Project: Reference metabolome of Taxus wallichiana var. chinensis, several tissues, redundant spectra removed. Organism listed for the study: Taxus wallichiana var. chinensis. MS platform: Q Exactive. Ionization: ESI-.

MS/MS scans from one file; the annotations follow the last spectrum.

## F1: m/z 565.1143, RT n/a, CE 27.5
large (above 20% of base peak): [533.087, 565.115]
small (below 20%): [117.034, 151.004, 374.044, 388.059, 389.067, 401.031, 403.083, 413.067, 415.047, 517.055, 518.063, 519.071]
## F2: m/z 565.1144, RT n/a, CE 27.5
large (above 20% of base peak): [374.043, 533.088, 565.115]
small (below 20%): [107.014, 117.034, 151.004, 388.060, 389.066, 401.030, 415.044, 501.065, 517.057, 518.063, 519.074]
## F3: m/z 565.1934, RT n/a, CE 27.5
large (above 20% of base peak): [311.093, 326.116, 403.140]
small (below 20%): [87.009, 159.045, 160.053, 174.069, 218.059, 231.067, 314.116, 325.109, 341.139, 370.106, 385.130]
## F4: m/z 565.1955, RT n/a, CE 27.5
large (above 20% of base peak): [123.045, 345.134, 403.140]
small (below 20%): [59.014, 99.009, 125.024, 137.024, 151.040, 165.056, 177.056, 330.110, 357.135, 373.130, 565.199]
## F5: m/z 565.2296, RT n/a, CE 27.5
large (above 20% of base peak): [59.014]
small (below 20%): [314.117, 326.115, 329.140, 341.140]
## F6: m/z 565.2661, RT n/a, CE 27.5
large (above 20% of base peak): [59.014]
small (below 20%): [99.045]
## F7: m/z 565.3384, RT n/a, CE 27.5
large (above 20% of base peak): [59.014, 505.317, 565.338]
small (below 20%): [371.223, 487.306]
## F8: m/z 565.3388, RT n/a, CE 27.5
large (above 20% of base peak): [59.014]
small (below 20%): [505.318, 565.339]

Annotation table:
F1 (565.1143): Formula C32H22O10, ion [M-H]-. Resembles Ginkgetin (c1(-c2cc(=O)c3c(O)cc(OC)cc3o2)ccc(OC)c(-c2c(O)cc(O)c3c(=O)cc(-c4ccc(O)cc4)oc23)c1) but not peak for peak; possibly an isomer. Could also be Isoginkgetin (COc1ccc(-c2cc(=O)c3c(O)cc(O)c(-c4cc(-c5cc(=O)c6c(O)cc(O)cc6o5)ccc4OC)c3o2)cc1).
Peaks: 117.034: C8H5O-; 388.059: C22H12O7-•; 389.067: C22H13O7-; 403.083: C23H15O7-; 413.067: C24H13O7-; 533.087: C31H17O9- (CH4O lost); 565.115: C32H21O10- precursor
F2 (565.1144): Ginkgetin, COc1cc(O)c2c(=O)cc(-c3ccc(OC)c(-c4c(O)cc(O)c5c(=O)cc(-c6ccc(O)cc6)oc45)c3)oc2c1 or a close isomer (C32H22O10, [M-H]-). Class: Flavonoids. (p = 1.00).
Chance of each structure for C32H22O10 [M-H]-: Ginkgetin, COc1cc(O)c2c(=O)cc(-c3ccc(OC)c(-c4c(O)cc(O)c5c(=O)cc(-c6ccc(O)cc6)oc45)c3)oc2c1, p=19%; not listed, p=81%
Peaks: 117.034: C8H5O-; 388.060: C22H12O7-•; 389.066: C22H13O7-; 533.088: C31H17O9- (CH4O lost); 565.115: C32H21O10- precursor
F3 (565.1934): Ion C27H33O13-, likely [M-H]- of C27H34O13; structure open. (p = 0.84).
Peaks: 87.009: C3H3O3-; 159.045: C10H7O2-; 231.067: C13H11O4-; 311.093: C18H15O5-; 325.109: C19H17O5-; 326.116: C19H18O5-•; 341.139: C20H21O5-; 385.130: C21H21O7-; 403.140: C21H23O8-
F4 (565.1955): Formula C23H33F3N4O7S ([M-H]-), rings plus double bonds: 8. No structure assigned.
Peaks: 59.014: C2H3O2-; 123.045: C7H7O2-; 565.199: C23H32F3N4O7S- precursor
F5 (565.2296): Icariside E4, COc1cc(C2Oc3c(OC)cc(CCCO)cc3C2CO)ccc1OC1OC(C)C(O)C(O)C1O or a close isomer (C26H34O10, [M+CH3COO]-). (p = 0.92).
Chance of each structure for C26H34O10 [M+CH3COO]-: Icariside E4, COc1cc(C2Oc3c(OC)cc(CCCO)cc3C2CO)ccc1OC1OC(C)C(O)C(O)C1O, p=47%; Dihydrodehydrodiconiferyl alcohol 9-O-, COc1cc(C2Oc3c(OC)cc(CCCO)cc3C2COC2OC(C)C(O)C(O)C2O)ccc1O, p=5%; COc1ccc(C2Oc3c(OC)cc(CCCO)cc3C2COC2OC(C)C(O)C(O)C2O)cc1O, p=5%; not listed, p=43%
Peaks: 59.014: C2H3O2-; 329.140: C19H21O5-; 341.140: C20H21O5-
F6 (565.2661): The ion is C29H41O11-.
Chance of each structure for C29H42O11 [M-H]-: CC=C(C)C(=O)OC1C(O)CC2C(C)(C3CC4CC(O)OC4O3)C(C)CC(OC(C)=O)C2(COC(C)=O)C12CO2 (in silico), p=8%; C=C1CCC2C(C)(COC3OC(COC(=O)CC(=O)O)C(O)C(O)C3O)CCCC2(C)C1CCC1=CCOC1=O, p=6%; CC=C(C)C(=O)OC1CCC(O)(COC(C)=O)C2(COC(C)=O)C(O)CC(C)C(C)(CC(O)C3=CC(=O)OC3)C12, p=3%; not listed, p=83%
Peaks: 59.014: C2H3O2-; 99.045: C5H7O2-
F7 (565.3384): The ion is C31H49O9-.
Peaks: 59.014: C2H3O2-; 371.223: C23H31O4-; 487.306: C29H43O6- (C2H6O3 lost); 505.317: C29H45O7- (C2H4O2 lost); 565.338: C31H49O9- precursor
F8 (565.3388): The ion is C31H49O9-.
Peaks: 59.014: C2H3O2-; 505.318: C29H45O7- (C2H4O2 lost); 565.339: C31H49O9- precursor
